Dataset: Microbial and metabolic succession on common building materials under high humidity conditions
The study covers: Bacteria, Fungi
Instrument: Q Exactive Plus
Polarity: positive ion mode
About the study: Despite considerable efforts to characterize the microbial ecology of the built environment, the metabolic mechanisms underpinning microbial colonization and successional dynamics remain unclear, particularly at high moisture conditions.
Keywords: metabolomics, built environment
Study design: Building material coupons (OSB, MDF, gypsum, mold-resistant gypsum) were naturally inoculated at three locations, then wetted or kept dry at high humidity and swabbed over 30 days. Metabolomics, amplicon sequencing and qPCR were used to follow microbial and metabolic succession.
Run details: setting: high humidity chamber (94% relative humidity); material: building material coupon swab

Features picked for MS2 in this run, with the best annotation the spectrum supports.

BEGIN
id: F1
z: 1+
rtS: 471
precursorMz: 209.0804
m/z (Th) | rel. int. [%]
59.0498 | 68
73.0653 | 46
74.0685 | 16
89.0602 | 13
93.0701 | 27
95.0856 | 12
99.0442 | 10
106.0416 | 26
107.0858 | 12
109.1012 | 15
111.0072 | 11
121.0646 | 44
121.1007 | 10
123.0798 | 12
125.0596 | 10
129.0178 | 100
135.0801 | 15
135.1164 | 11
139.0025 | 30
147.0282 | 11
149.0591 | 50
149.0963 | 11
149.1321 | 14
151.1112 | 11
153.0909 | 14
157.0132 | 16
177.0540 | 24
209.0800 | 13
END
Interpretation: The ion is C11H13O4+.
Annotated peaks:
  59.0498: C3H7O+
  73.0653: C4H9O+
  89.0602: C4H9O2+
  93.0701: C7H9+
  95.0856: C7H11+
  99.0442: C5H7O2+
  106.0416: C7H6O+•
  107.0858: C8H11+
  109.1012: C8H13+ loss of C3O4
  111.0072: C5H3O3+ loss of C6H10O
  121.0646: C8H9O+ loss of C3H4O3
  121.1007: C9H13+ loss of C2O4
  123.0798: C8H11O+ loss of C3H2O3
  125.0596: C7H9O2+ loss of C4H4O2
  129.0178: C5H5O4+ loss of C6H8
  135.0801: C9H11O+ loss of C2H2O3
  149.0591: C9H9O2+ loss of C2H4O2
  153.0909: C9H13O2+ loss of C2O2
  177.0540: C10H9O3+ loss of CH4O
  209.0800: C11H13O4+ (precursor)

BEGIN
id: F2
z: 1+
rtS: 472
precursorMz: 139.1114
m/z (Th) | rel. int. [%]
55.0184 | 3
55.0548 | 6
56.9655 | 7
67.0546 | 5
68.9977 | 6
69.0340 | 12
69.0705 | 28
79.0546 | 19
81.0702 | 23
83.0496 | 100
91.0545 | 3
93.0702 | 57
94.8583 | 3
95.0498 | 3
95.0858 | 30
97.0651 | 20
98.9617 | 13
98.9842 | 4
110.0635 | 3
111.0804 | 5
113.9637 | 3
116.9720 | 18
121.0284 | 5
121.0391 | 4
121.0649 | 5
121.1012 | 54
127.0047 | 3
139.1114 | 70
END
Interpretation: The ion is C9H15O+.
Candidates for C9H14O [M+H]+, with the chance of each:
  2,4-Nonadienal, CCCCC=CC=CC=O (0.15)
  Isophorone, CC1=CC(=O)CC(C)(C)C1 (0.10)
  CC(C)C1C=CC(=O)CC1 (0.04)
  none of these (0.71)
Annotated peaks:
  55.0548: C4H7+ loss of C5H8O
  67.0546: C5H7+ loss of C4H8O
  69.0340: C4H5O+ loss of C5H10
  69.0705: C5H9+ loss of C4H6O
  79.0546: C6H7+ loss of C3H8O
  81.0702: C6H9+ loss of C3H6O
  83.0496: C5H7O+ loss of C4H8
  93.0702: C7H9+ loss of C2H6O
  95.0858: C7H11+ loss of C2H4O
  97.0651: C6H9O+ loss of C3H6
  111.0804: C7H11O+ loss of C2H4
  121.1012: C9H13+ loss of H2O
  139.1114: C9H15O+ (precursor)

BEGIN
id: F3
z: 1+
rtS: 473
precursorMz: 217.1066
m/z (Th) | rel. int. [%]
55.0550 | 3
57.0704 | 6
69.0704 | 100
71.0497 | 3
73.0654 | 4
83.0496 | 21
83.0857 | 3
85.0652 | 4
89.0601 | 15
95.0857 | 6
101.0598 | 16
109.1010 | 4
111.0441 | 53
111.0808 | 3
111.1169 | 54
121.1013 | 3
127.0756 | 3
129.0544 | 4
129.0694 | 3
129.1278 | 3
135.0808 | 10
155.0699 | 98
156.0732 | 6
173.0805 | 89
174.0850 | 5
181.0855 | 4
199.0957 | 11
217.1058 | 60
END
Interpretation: The ion is C10H17O5+.
Annotated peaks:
  57.0704: C4H9+
  69.0704: C5H9+
  83.0496: C5H7O+
  85.0652: C5H9O+
  89.0601: C4H9O2+
  95.0857: C7H11+
  101.0598: C5H9O2+
  109.1010: C8H13+
  111.0441: C6H7O2+
  111.1169: C8H15+
  129.0544: C6H9O3+ loss of C4H8O2
  135.0808: C9H11O+ loss of CH6O4
  155.0699: C8H11O3+ loss of C2H6O2
  173.0805: C8H13O4+ loss of C2H4O
  199.0957: C10H15O4+ loss of H2O
  217.1058: C10H17O5+ (precursor)

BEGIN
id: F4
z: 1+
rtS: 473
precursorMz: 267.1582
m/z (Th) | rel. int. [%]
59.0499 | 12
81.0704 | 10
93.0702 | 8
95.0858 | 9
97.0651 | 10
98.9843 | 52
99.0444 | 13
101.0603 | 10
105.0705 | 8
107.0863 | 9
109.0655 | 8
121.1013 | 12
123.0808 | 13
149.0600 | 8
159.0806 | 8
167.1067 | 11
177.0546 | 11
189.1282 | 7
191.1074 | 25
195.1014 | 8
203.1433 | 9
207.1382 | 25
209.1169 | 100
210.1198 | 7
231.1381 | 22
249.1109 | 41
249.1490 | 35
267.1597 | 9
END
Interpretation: The ion is C15H23O4+.
Annotated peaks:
  59.0499: C3H7O+
  81.0704: C6H9+
  93.0702: C7H9+
  95.0858: C7H11+
  97.0651: C6H9O+
  99.0444: C5H7O2+
  101.0603: C5H9O2+
  105.0705: C8H9+
  107.0863: C8H11+
  109.0655: C7H9O+
  121.1013: C9H13+
  123.0808: C8H11O+
  149.0600: C9H9O2+
  167.1067: C10H15O2+
  189.1282: C13H17O+ loss of C2H6O3
  191.1074: C12H15O2+ loss of C3H8O2
  195.1014: C11H15O3+ loss of C4H8O
  203.1433: C14H19O+ loss of CH2O2 + H2O
  207.1382: C13H19O2+ loss of C2H4O2
  209.1169: C12H17O3+ loss of C3H6O
  231.1381: C15H19O2+ loss of 2 H2O
  249.1490: C15H21O3+ loss of H2O
  267.1597: C15H23O4+ (precursor)

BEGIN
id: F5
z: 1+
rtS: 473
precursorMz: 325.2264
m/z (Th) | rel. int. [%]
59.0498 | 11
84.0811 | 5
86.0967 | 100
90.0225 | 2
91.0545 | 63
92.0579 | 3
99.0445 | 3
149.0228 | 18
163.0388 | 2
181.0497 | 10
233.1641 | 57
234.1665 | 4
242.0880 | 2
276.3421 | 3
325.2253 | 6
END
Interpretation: The ion is C21H29N2O+. Class: Carboxylic acids and derivatives.
Annotated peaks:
  59.0498: C3H7O+
  84.0811: C5H10N+
  86.0967: C5H12N+
  91.0545: C7H7+
  233.1641: C14H21N2O+ loss of C7H8
  325.2253: C21H29N2O+ (precursor)

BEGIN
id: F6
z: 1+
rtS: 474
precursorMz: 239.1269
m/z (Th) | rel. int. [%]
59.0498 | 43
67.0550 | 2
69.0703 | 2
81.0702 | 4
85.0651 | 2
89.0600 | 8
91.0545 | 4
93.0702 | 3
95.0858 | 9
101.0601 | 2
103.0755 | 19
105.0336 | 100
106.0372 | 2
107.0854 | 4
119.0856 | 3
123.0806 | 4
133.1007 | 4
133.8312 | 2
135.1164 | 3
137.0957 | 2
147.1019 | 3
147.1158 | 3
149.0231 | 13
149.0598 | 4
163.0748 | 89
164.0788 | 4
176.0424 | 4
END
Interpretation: Ion C13H19O4+, likely [M+H]+ of C13H18O4; structure open.
Candidates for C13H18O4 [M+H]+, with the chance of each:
  2-[2-(2-methoxyethoxy)ethoxy]-1-phenylethanone, COCCOCCOCC(=O)c1ccccc1 (0.14)
  1-(2-hydroxypropoxy)propan-2-yl benzoate, CC(O)COCC(C)OC(=O)c1ccccc1 (0.09)
  none of these (0.77)
Annotated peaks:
  59.0498: C3H7O+
  81.0702: C6H9+
  89.0600: C4H9O2+
  91.0545: C7H7+
  95.0858: C7H11+
  103.0755: C5H11O2+
  105.0336: C7H5O+
  123.0806: C8H11O+
  133.1007: C10H13+
  149.0598: C9H9O2+ loss of C4H10O2
  163.0748: C10H11O2+ loss of C3H8O2

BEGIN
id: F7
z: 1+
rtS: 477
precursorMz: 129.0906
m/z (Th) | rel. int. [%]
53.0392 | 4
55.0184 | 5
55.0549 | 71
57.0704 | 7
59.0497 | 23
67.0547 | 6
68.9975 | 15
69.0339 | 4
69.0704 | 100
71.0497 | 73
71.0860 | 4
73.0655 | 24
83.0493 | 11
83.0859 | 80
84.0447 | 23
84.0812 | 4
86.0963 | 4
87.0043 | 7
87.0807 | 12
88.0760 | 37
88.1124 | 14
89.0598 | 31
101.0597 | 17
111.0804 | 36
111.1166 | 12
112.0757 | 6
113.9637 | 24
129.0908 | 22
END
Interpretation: Ion C7H13O2+, likely [M+H]+ of C7H12O2; structure open.
Annotated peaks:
  55.0184: C3H3O+ loss of C4H10O
  55.0549: C4H7+ loss of C3H6O2
  57.0704: C4H9+ loss of C3H4O2
  59.0497: C3H7O+ loss of C4H6O
  67.0547: C5H7+ loss of C2H6O2
  69.0704: C5H9+ loss of C2H4O2
  71.0497: C4H7O+ loss of C3H6O
  73.0655: C4H9O+ loss of C3H4O
  83.0493: C5H7O+ loss of C2H6O
  83.0859: C6H11+ loss of CH2O2
  87.0807: C5H11O+ loss of C2H2O
  101.0597: C5H9O2+ loss of C2H4
  111.0804: C7H11O+ loss of H2O
  129.0908: C7H13O2+ (precursor)

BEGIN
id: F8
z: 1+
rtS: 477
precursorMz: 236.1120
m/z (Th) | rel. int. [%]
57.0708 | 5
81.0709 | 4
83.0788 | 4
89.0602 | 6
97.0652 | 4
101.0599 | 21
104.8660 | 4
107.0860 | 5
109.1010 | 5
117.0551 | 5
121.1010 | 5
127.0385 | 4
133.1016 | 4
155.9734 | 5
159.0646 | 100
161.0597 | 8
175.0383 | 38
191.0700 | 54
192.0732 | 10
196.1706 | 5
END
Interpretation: The ion is C9H18NO6+.
Candidates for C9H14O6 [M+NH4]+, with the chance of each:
  triacetin, CC(=O)OCC(COC(C)=O)OC(C)=O (0.39)
  dimethyl 3-acetyloxypentanedioate, COC(=O)CC(CC(=O)OC)OC(C)=O (0.04)
  none of these (0.57)
Annotated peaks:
  57.0708: C4H9+
  89.0602: C4H9O2+
  97.0652: C6H9O+
  101.0599: C5H9O2+
  107.0860: C8H11+
  109.1010: C8H13+
  117.0551: C5H9O3+
  159.0646: C7H11O4+ loss of C2H7NO2

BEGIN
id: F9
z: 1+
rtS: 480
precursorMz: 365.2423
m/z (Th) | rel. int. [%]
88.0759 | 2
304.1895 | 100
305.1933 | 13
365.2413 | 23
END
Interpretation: The ion is C20H33N2O4+.
Candidates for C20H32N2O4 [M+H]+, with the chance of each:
  CCONC(=O)CC(CCCC1CCCCC1)c1nc(C(C)=O)c(C)o1 (0.37)
  none of these (0.63)
Annotated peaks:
  304.1895: C18H26NO3+ loss of C2H7NO
  365.2413: C20H33N2O4+ (precursor)

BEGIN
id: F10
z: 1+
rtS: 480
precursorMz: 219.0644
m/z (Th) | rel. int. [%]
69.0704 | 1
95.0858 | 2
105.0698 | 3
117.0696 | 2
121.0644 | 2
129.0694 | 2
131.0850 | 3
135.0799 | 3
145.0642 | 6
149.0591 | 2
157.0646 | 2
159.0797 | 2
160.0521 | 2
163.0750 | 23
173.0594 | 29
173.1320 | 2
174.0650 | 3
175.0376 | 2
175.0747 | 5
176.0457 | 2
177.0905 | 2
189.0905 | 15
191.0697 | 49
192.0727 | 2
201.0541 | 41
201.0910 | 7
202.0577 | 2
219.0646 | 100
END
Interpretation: The ion is C12H11O4+.
Annotated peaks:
  105.0698: C8H9+
  117.0696: C9H9+
  131.0850: C10H11+ loss of C2O4
  135.0799: C9H11O+ loss of C3O3
  145.0642: C10H9O+ loss of C2H2O3
  163.0750: C10H11O2+ loss of C2O2
  173.0594: C11H9O2+ loss of CH2O2
  175.0747: C11H11O2+ loss of CO2
  191.0697: C11H11O3+ loss of CO
  201.0541: C12H9O3+ loss of H2O
  219.0646: C12H11O4+ (precursor)

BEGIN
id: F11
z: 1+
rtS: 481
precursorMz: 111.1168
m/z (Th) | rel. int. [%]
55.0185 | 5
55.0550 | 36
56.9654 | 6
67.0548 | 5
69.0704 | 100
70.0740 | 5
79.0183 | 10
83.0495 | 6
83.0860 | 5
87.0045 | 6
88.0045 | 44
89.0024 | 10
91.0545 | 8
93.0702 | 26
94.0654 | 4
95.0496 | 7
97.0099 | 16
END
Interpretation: The ion is C8H15+.
Annotated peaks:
  55.0550: C4H7+ loss of C4H8
  67.0548: C5H7+ loss of C3H8
  69.0704: C5H9+ loss of C3H6
  83.0860: C6H11+ loss of C2H4

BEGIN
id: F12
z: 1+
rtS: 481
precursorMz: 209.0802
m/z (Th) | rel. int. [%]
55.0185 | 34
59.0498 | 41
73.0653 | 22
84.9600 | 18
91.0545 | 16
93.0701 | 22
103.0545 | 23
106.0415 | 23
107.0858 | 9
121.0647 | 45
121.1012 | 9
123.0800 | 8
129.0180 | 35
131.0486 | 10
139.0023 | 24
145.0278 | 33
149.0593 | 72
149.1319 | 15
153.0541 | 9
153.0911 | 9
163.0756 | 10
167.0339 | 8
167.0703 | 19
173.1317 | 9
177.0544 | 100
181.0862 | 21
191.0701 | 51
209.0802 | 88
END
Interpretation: The ion is C11H13O4+.
Annotated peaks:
  55.0185: C3H3O+
  59.0498: C3H7O+
  73.0653: C4H9O+
  91.0545: C7H7+
  93.0701: C7H9+
  103.0545: C8H7+
  106.0415: C7H6O+•
  107.0858: C8H11+
  121.0647: C8H9O+ loss of C3H4O3
  121.1012: C9H13+ loss of C2O4
  123.0800: C8H11O+ loss of C3H2O3
  129.0180: C5H5O4+ loss of C6H8
  131.0486: C9H7O+ loss of C2H6O3
  145.0278: C9H5O2+ loss of C2H8O2
  149.0593: C9H9O2+ loss of C2H4O2
  153.0541: C8H9O3+ loss of C3H4O
  153.0911: C9H13O2+ loss of C2O2
  163.0756: C10H11O2+ loss of CH2O2
  167.0339: C8H7O4+ loss of C3H6
  167.0703: C9H11O3+ loss of C2H2O
  177.0544: C10H9O3+ loss of CH4O
  181.0862: C10H13O3+ loss of CO
  191.0701: C11H11O3+ loss of H2O
  209.0802: C11H13O4+ (precursor)

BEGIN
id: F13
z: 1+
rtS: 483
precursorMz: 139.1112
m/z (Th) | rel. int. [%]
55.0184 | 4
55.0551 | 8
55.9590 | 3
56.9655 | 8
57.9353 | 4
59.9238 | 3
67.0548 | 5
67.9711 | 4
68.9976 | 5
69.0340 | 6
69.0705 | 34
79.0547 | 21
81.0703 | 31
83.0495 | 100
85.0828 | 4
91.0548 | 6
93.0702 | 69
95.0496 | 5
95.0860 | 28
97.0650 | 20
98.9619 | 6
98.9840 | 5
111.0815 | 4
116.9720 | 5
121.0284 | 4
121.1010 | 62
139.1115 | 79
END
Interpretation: The ion is C9H15O+.
Candidates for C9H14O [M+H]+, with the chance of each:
  2,4-Nonadienal, CCCCC=CC=CC=O (0.15)
  Isophorone, CC1=CC(=O)CC(C)(C)C1 (0.10)
  CC(C)C1C=CC(=O)CC1 (0.04)
  none of these (0.71)
Annotated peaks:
  55.0184: C3H3O+ loss of C6H12
  55.0551: C4H7+ loss of C5H8O
  67.0548: C5H7+ loss of C4H8O
  69.0340: C4H5O+ loss of C5H10
  69.0705: C5H9+ loss of C4H6O
  79.0547: C6H7+ loss of C3H8O
  81.0703: C6H9+ loss of C3H6O
  83.0495: C5H7O+ loss of C4H8
  91.0548: C7H7+ loss of C2H8O
  93.0702: C7H9+ loss of C2H6O
  95.0496: C6H7O+ loss of C3H8
  95.0860: C7H11+ loss of C2H4O
  97.0650: C6H9O+ loss of C3H6
  121.1010: C9H13+ loss of H2O
  139.1115: C9H15O+ (precursor)

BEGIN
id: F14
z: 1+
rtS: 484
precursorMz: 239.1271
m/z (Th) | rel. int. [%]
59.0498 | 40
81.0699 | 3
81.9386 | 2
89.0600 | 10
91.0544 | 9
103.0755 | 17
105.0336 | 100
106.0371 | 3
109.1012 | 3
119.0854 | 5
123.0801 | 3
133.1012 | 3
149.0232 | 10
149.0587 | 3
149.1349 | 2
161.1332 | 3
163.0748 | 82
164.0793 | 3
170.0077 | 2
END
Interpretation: Ion C13H19O4+, likely [M+H]+ of C13H18O4; structure open.
Candidates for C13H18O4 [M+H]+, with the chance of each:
  2-[2-(2-methoxyethoxy)ethoxy]-1-phenylethanone, COCCOCCOCC(=O)c1ccccc1 (0.14)
  1-(2-hydroxypropoxy)propan-2-yl benzoate, CC(O)COCC(C)OC(=O)c1ccccc1 (0.09)
  none of these (0.77)
Annotated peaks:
  59.0498: C3H7O+
  89.0600: C4H9O2+
  91.0544: C7H7+
  103.0755: C5H11O2+
  105.0336: C7H5O+
  119.0854: C9H11+
  163.0748: C10H11O2+ loss of C3H8O2

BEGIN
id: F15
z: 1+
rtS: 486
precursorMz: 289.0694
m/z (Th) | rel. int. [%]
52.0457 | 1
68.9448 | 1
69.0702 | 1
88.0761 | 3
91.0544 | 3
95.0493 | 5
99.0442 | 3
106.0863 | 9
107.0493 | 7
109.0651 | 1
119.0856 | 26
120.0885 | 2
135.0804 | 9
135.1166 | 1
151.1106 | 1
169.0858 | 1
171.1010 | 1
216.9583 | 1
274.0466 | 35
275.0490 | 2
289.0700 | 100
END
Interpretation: Ion C15H13O6+, likely [M+H]+ of C15H12O6; structure open. Class: Benzopyrans.
Annotated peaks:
  91.0544: C7H7+
  95.0493: C6H7O+
  99.0442: C5H7O2+
  107.0493: C7H7O+
  274.0466: C14H10O6+•
  289.0700: C15H13O6+ (precursor)

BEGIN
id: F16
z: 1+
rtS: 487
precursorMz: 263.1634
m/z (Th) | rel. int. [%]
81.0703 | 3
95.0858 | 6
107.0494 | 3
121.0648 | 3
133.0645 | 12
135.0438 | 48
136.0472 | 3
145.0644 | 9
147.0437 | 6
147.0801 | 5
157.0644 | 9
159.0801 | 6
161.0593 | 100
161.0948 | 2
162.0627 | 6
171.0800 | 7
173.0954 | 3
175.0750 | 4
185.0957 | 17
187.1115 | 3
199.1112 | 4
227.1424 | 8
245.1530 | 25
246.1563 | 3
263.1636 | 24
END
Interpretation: The ion is C16H23O3+.
Annotated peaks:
  95.0858: C7H11+
  133.0645: C9H9O+
  135.0438: C8H7O2+
  145.0644: C10H9O+
  147.0437: C9H7O2+
  147.0801: C10H11O+
  159.0801: C11H11O+
  161.0593: C10H9O2+
  185.0957: C13H13O+ loss of C3H10O2
  227.1424: C16H19O+ loss of 2 H2O
  245.1530: C16H21O2+ loss of H2O
  263.1636: C16H23O3+ (precursor)

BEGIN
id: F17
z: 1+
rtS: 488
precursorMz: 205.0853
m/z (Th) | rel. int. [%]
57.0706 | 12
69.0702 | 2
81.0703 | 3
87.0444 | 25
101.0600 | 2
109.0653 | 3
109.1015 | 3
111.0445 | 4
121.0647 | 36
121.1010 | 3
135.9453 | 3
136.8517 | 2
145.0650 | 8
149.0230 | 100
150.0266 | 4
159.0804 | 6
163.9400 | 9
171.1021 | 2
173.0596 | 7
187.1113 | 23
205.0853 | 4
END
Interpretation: The ion is C12H13O3+.
Annotated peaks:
  57.0706: C4H9+
  87.0444: C4H7O2+
  121.0647: C8H9O+ loss of C4H4O2
  145.0650: C10H9O+ loss of C2H4O2
  149.0230: C8H5O3+ loss of C4H8
  159.0804: C11H11O+ loss of CH2O2
  173.0596: C11H9O2+ loss of CH4O
  205.0853: C12H13O3+ (precursor)

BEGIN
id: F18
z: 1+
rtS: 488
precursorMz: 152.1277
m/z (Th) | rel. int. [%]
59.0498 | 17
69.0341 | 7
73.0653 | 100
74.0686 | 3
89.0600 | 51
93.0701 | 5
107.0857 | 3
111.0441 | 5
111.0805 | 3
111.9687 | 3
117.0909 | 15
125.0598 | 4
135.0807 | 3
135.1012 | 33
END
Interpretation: Ion C6H18NO3+, likely [M+NH4]+ of C6H14O3; structure open. Class: Organooxygen compounds.
Candidates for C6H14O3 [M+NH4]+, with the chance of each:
  2-(2-Ethoxyethoxy)ethanol, CCOCCOCCO (0.50)
  none of these (0.50)
Annotated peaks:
  59.0498: C3H7O+ loss of C3H11NO2
  69.0341: C4H5O+ loss of C2H13NO2
  73.0653: C4H9O+ loss of C2H9NO2
  89.0600: C4H9O2+ loss of C2H9NO
  117.0909: C6H13O2+ loss of H2O + NH3
  135.1012: C6H15O3+ loss of NH3

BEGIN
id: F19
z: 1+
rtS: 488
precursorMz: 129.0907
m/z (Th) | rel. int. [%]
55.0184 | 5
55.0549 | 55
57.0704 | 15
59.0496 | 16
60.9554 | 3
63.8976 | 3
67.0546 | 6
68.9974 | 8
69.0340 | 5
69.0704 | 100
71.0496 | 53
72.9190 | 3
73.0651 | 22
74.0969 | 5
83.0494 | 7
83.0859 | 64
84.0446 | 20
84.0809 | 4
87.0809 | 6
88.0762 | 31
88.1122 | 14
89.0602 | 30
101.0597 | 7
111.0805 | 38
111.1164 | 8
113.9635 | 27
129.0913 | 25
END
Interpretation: Ion C7H13O2+, likely [M+H]+ of C7H12O2; structure open.
Annotated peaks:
  55.0184: C3H3O+ loss of C4H10O
  55.0549: C4H7+ loss of C3H6O2
  57.0704: C4H9+ loss of C3H4O2
  59.0496: C3H7O+ loss of C4H6O
  67.0546: C5H7+ loss of C2H6O2
  69.0340: C4H5O+ loss of C3H8O
  69.0704: C5H9+ loss of C2H4O2
  71.0496: C4H7O+ loss of C3H6O
  73.0651: C4H9O+ loss of C3H4O
  83.0494: C5H7O+ loss of C2H6O
  83.0859: C6H11+ loss of CH2O2
  87.0809: C5H11O+ loss of C2H2O
  101.0597: C5H9O2+ loss of C2H4
  111.0805: C7H11O+ loss of H2O
  129.0913: C7H13O2+ (precursor)

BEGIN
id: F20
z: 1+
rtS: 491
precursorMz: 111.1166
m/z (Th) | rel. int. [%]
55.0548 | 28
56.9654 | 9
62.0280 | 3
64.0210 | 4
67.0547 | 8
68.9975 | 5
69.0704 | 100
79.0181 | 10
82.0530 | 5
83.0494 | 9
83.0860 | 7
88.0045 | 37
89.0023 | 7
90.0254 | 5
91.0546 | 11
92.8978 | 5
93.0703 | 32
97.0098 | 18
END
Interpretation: The ion is C8H15+.
Annotated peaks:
  55.0548: C4H7+ loss of C4H8
  67.0547: C5H7+ loss of C3H8
  69.0704: C5H9+ loss of C3H6
  83.0860: C6H11+ loss of C2H4

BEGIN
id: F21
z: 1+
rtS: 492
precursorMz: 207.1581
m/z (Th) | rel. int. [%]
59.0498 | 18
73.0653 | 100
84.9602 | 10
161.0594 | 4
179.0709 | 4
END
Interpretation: Ion C10H23O4+, likely [M+H]+ of C10H22O4; structure open. Class: Organooxygen compounds.
Candidates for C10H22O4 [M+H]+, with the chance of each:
  COCC(C)OCC(C)OCC(C)O (0.44)
  2-[2-(2-methoxypropoxy)propoxy]propan-1-ol, COC(C)COC(C)COC(C)CO (0.04)
  none of these (0.52)
Annotated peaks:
  59.0498: C3H7O+
  73.0653: C4H9O+

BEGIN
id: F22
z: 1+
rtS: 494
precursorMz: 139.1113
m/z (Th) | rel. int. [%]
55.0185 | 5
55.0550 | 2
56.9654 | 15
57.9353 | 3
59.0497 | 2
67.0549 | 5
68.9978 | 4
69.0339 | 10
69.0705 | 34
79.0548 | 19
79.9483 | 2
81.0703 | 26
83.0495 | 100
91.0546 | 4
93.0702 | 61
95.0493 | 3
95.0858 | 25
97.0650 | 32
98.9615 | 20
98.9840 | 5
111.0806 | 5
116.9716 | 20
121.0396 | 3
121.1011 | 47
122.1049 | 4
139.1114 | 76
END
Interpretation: The ion is C9H15O+.
Annotated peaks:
  55.0185: C3H3O+ loss of C6H12
  67.0549: C5H7+ loss of C4H8O
  69.0339: C4H5O+ loss of C5H10
  69.0705: C5H9+ loss of C4H6O
  79.0548: C6H7+ loss of C3H8O
  81.0703: C6H9+ loss of C3H6O
  83.0495: C5H7O+ loss of C4H8
  93.0702: C7H9+ loss of C2H6O
  95.0858: C7H11+ loss of C2H4O
  97.0650: C6H9O+ loss of C3H6
  111.0806: C7H11O+ loss of C2H4
  121.1011: C9H13+ loss of H2O
  139.1114: C9H15O+ (precursor)
